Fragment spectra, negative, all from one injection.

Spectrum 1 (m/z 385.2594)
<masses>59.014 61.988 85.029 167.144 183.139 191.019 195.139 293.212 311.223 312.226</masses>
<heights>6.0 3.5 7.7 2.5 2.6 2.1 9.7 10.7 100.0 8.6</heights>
<ion>"C2H3O2-" "" "C4H5O2-" "" "" "" "C12H19O2-" "C18H29O3- (loss of C3H8O3)" "C18H31O4- (loss of C3H6O2)" ""</ion>
ID: Composition C21H37O6-; not identified further. Likely class: Fatty Acyls. (p = 1.00). Collision energy 27.5.

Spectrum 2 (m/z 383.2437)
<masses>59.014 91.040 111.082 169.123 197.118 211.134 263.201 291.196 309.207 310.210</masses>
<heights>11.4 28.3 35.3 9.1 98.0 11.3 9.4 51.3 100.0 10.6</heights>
<ion>"C2H3O2-" "C3H7O3-" "C7H11O-" "C10H17O2-" "C11H17O3-" "C12H19O3-" "C17H27O2-" "C18H27O3- (loss of C3H8O3)" "C18H29O4- (loss of C3H6O2)" ""</ion>
ID: Composition C21H35O6-; not identified further. (p = 0.98). Collision energy 27.5.

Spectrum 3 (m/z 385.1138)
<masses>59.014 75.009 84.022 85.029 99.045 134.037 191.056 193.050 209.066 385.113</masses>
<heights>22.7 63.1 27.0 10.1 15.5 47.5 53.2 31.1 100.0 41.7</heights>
<ion>"C2H3O2-" "C2H3O3-" "" "C4H5O2-" "C5H7O2-" "C8H6O2-•" "C7H11O6-" "C10H9O4-" "C7H13O7-" "precursor"</ion>
ID: Composition C17H21O10-; not identified further. (p = 1.00). Collision energy 27.5.

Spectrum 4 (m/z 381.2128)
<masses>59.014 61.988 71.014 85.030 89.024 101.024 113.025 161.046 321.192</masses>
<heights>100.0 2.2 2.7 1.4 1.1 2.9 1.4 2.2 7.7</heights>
<ion>"C2H3O2-" "" "" "" "" "" "" "" "C15H29O7- (loss of C2H4O2)"</ion>
ID: Tentative composition C17H33O9-. (p = 0.77). Collision energy 27.5.

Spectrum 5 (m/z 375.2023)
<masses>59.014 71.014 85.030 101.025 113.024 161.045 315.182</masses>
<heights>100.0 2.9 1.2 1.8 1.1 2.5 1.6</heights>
<ion>"C2H3O2-" "" "" "" "" "" ""</ion>
ID: Composition C18H31O8-; not identified further. (p = 1.00). Collision energy 27.5.

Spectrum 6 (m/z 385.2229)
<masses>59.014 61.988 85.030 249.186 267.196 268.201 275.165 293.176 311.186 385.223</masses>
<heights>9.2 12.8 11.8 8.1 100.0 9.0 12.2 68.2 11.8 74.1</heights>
<ion>"C2H3O2-" "" "C4H5O2-" "C16H25O2-" "C16H27O3-" "" "" "C17H25O4- (loss of C3H8O3)" "C17H27O5- (loss of C3H6O2)" "precursor"</ion>
ID: Composition C20H33O7-; not identified further. (p = 1.00). Collision energy 27.5.

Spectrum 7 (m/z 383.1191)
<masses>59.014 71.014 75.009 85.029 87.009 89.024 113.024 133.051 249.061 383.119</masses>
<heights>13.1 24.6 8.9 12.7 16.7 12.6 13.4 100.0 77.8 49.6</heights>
<ion>"C2H3O2-" "C3H3O2-" "C2H3O3-" "C4H5O2-" "C3H3O3-" "C3H5O3-" "C5H5O3-" "C5H9O4-" "C9H13O8-" "precursor"</ion>
ID: Composition C14H23O12-; not identified further. (p = 0.95). Collision energy 27.5.

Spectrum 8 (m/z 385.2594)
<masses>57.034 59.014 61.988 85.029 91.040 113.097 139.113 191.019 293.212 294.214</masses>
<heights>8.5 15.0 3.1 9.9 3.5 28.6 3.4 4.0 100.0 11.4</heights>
<ion>"C3H5O-" "C2H3O2-" "" "C4H5O2-" "" "C7H13O-" "" "" "C18H29O3- (loss of C3H8O3)" ""</ion>
ID: Tentative composition C21H37O6-. (p = 0.78). Collision energy 27.5.

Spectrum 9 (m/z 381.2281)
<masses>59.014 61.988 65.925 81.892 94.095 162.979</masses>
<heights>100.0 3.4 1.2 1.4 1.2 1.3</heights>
<ion>"C2H3O2-" "" "" "" "" ""</ion>
ID: Composition C21H33O6-; not identified further. (p = 0.93). Collision energy 27.5.

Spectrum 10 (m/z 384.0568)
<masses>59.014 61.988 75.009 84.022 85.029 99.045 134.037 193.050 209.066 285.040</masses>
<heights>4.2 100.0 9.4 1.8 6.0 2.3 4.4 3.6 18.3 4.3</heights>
<ion>"C2H3O2-" "" "C2H3O3-" "" "C4H5O2-" "" "" "" "" ""</ion>
ID: Precursor ion composition C15H14NO11-; no structure assigned. Collision energy 27.5.

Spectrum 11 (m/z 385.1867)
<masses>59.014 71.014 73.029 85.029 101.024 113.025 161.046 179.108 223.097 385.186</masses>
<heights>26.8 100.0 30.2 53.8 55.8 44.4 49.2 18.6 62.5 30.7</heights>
<ion>"C2H3O2-" "C3H3O2-" "C3H5O2-" "C4H5O2-" "C4H5O3-" "C5H5O3-" "C6H9O5-" "C11H15O2-" "C12H15O4-" "precursor"</ion>
ID: C19H29O8-; most likely C19H30O8 as [M-H]-. No structure assigned. (p = 0.97). Collision energy 27.5.
Structure candidates for C19H30O8 [M-H]-, most likely first: CC(CCC1C(C(=O)O)=CC=CC1(C)C)OC1OC(CO)C(O)C(O)C1O (in silico), p=0.11 | other, p=0.89

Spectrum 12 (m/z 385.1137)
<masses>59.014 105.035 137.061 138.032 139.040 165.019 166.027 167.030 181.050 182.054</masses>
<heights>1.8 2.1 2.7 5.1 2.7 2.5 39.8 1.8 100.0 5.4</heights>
<ion>"" "" "" "" "" "" "C8H6O4-•" "" "C9H9O4-" ""</ion>
ID: C17H21O10-; most likely C17H22O10 as [M-H]-. No structure assigned. Likely class: Organooxygen compounds. (p = 0.98). Collision energy 27.5.

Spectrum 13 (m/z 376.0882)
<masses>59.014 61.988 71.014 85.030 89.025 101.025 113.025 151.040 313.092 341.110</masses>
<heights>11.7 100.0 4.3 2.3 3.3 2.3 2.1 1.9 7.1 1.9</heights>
<ion>"C2H3O2-" "" "C3H3O2-" "" "" "" "" "" "" ""</ion>
ID: The ion is best explained as C14H18NO11-. Collision energy 27.5.

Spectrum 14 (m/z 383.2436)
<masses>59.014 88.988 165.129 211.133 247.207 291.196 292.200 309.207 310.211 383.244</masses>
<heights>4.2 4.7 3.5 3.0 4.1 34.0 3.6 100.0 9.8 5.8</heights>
<ion>"C2H3O2-" "C2HO4-" "" "" "C17H27O-" "C18H27O3- (loss of C3H8O3)" "" "C18H29O4- (loss of C3H6O2)" "" "precursor"</ion>
ID: Composition C21H35O6-; not identified further. Likely class: Fatty Acyls. (p = 1.00). Collision energy 27.5.

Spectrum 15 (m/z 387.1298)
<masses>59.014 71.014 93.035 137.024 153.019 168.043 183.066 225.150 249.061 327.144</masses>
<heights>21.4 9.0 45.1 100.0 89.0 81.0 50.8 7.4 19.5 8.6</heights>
<ion>"C2H3O2-" "C3H3O2-" "C6H5O-" "C7H5O3-" "C7H5O4-" "C8H8O4-•" "C9H11O4-" "C13H21O3-" "C9H13O8-" ""</ion>
ID: C17H23O10-; most likely C17H24O10 as [M-H]-. No structure assigned. (p = 0.92). Collision energy 27.5.

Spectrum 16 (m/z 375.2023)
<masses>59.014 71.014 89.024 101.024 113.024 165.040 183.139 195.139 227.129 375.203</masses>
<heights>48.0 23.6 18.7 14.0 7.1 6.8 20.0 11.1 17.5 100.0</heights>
<ion>"C2H3O2-" "C3H3O2-" "C3H5O3-" "C4H5O3-" "C5H5O3-" "C5H9O6-" "C11H19O2-" "C12H19O2-" "C12H19O4-" "precursor"</ion>
ID: Composition C18H31O8-; not identified further. (p = 1.00). Collision energy 27.5.

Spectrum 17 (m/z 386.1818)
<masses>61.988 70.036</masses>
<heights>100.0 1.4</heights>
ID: Composition C18H28NO8-; not identified further. (p = 0.93). Collision energy 27.5.

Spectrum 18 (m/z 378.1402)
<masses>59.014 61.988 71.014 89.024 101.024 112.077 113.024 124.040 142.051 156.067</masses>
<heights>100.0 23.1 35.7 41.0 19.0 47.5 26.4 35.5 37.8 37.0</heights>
<ion>"C2H3O2-" "" "C3H3O2-" "C3H5O3-" "C4H5O3-" "C6H10NO-" "C5H5O3-" "C6H6NO2-" "C6H8NO3-" "C7H10NO3-"</ion>
ID: Tentative composition C15H24NO10-. (p = 0.85). Collision energy 27.5.

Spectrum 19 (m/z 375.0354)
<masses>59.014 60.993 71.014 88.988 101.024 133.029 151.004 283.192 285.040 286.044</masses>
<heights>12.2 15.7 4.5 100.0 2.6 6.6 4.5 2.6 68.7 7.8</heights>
<ion>"C2H3O2-" "CHO3-" "C3H3O2-" "C2HO4-" "" "C8H5O2-" "" "" "C15H9O6- (loss of C2H2O4)" ""</ion>
ID: Tentative composition C17H11O10-. (p = 0.66). Collision energy 27.5.

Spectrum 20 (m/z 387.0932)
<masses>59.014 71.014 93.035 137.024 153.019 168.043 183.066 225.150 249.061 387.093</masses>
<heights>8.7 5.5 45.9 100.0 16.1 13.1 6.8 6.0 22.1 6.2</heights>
<ion>"C2H3O2-" "C3H3O2-" "C6H5O-" "C7H5O3-" "C7H5O4-" "C8H8O4-•" "C9H11O4-" "" "C9H13O8-" "precursor"</ion>
ID: Composition C16H19O11-; not identified further. (p = 1.00). Collision energy 27.5.

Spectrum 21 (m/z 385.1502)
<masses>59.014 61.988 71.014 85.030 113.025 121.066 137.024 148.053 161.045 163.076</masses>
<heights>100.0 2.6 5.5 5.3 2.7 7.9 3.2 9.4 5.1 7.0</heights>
<ion>"C2H3O2-" "" "C3H3O2-" "C4H5O2-" "" "C8H9O-" "" "" "C6H9O5-" "C10H11O2-"</ion>
ID: Composition C18H25O9-; not identified further. (p = 0.98). Collision energy 27.5.

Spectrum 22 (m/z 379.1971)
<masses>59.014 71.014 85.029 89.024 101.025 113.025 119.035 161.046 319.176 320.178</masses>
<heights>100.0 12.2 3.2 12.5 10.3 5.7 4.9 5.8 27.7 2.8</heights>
<ion>"C2H3O2-" "C3H3O2-" "C4H5O2-" "C3H5O3-" "C4H5O3-" "C5H5O3-" "" "C6H9O5-" "C15H27O7- (loss of C2H4O2)" ""</ion>
ID: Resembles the [M+CH3COO]- spectrum of 2-(hydroxymethyl)-6-[[(1R,4S)-2,2,4-trimethyl-3-oxabicyclo[2.2.2]octan-5-yl]oxy]oxane-3,4,5-triol (CC1(C)OC2(C)CCC1CC2OC1OC(CO)C(O)C(O)C1O, m/z 391.1974); the precursor differs by -C. Likely C15H28O7, observed as [M+CH3COO]-. Collision energy 27.5.

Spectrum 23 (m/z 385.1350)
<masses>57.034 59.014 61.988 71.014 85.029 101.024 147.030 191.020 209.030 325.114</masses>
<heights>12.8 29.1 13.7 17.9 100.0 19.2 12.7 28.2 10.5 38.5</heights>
<ion>"C3H5O-" "C2H3O2-" "" "C3H3O2-" "C4H5O2-" "C4H5O3-" "C5H7O5-" "C6H7O7-" "C6H9O8-" "C12H21O10- (loss of C2H4O2)"</ion>
ID: Composition C14H25O12-; not identified further. (p = 1.00). Collision energy 27.5.

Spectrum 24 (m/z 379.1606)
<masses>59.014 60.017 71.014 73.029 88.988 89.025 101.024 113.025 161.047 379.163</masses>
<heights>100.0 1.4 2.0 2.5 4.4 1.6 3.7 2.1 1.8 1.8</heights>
<ion>"C2H3O2-" "" "" "" "C2HO4-" "" "" "" "" "precursor"</ion>
ID: Tentative composition C16H27O10-. (p = 0.83). Collision energy 27.5.

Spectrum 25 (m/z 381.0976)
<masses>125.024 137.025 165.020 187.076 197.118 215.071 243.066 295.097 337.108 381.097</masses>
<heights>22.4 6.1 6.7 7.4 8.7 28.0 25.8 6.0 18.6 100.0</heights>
<ion>"C6H5O3-" "C7H5O3-" "C8H5O4-" "C12H11O2-" "" "C13H11O3-" "C14H11O4-" "" "C20H17O5- (loss of CO2)" "precursor"</ion>
ID: C21H17O7-; most likely C21H18O7 as [M-H]-. No structure assigned. (p = 0.99). Collision energy 27.5.

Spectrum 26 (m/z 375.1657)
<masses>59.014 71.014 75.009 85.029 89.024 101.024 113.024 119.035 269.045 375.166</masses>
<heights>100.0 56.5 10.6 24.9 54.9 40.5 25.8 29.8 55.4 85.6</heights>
<ion>"C2H3O2-" "C3H3O2-" "C2H3O3-" "C4H5O2-" "C3H5O3-" "C4H5O3-" "C5H5O3-" "C4H7O4-" "" "precursor"</ion>
ID: C17H27O9-; most likely C17H28O9 as [M-H]-. No structure assigned. (p = 0.96). Collision energy 27.5.

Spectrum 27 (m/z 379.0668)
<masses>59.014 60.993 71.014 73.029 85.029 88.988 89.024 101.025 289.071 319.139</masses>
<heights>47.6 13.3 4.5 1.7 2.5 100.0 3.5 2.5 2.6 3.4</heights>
<ion>"C2H3O2-" "CHO3-" "C3H3O2-" "" "" "C2HO4-" "" "" "" ""</ion>
ID: Ion C17H15O10-; neutral C17H16O10, RDBE 10; structure open. Collision energy 27.5.

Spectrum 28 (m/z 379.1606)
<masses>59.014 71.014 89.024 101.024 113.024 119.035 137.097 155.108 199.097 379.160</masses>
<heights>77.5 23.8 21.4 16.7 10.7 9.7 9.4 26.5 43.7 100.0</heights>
<ion>"C2H3O2-" "C3H3O2-" "C3H5O3-" "C4H5O3-" "C5H5O3-" "C4H7O4-" "C9H13O-" "" "C10H15O4-" "precursor"</ion>
ID: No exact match. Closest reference: a known compound, CC1=C(COC2OC(CO)C(O)C(O)C2O)C(C(CO)C(=O)O)CC1 ([M-H]- 361.1504), shifted by +18.0106 (+H2O). Ion formula C16H27O10-. The link is tentative. Collision energy 27.5.

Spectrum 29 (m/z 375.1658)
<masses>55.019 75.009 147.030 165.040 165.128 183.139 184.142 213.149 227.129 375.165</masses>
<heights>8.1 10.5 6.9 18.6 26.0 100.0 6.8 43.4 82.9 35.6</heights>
<ion>"C3H3O-" "C2H3O3-" "C5H7O5-" "C5H9O6-" "C11H17O-" "C11H19O2-" "" "C12H21O3-" "C12H19O4-" "precursor"</ion>
ID: Composition C17H27O9-; not identified further. (p = 0.99). Collision energy 27.5.

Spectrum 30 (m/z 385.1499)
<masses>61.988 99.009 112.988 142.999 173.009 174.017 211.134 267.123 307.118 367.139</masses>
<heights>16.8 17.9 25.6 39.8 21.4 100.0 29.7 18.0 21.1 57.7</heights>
<ion>"" "C4H3O3-" "C4HO4-" "C5H3O5-" "C6H5O6-" "C6H6O6-•" "C12H19O3-" "C14H19O5-" "C16H19O6- (loss of C2H6O3)" "C18H23O8- (loss of H2O)"</ion>
ID: Composition C18H25O9-; not identified further. (p = 1.00). Collision energy 27.5.

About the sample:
Study organism: Robinia pseudoacacia
MS platform: Q Exactive
Study: Reference metabolome of Robinia pseudoacacia, several tissues, redundant spectra removed
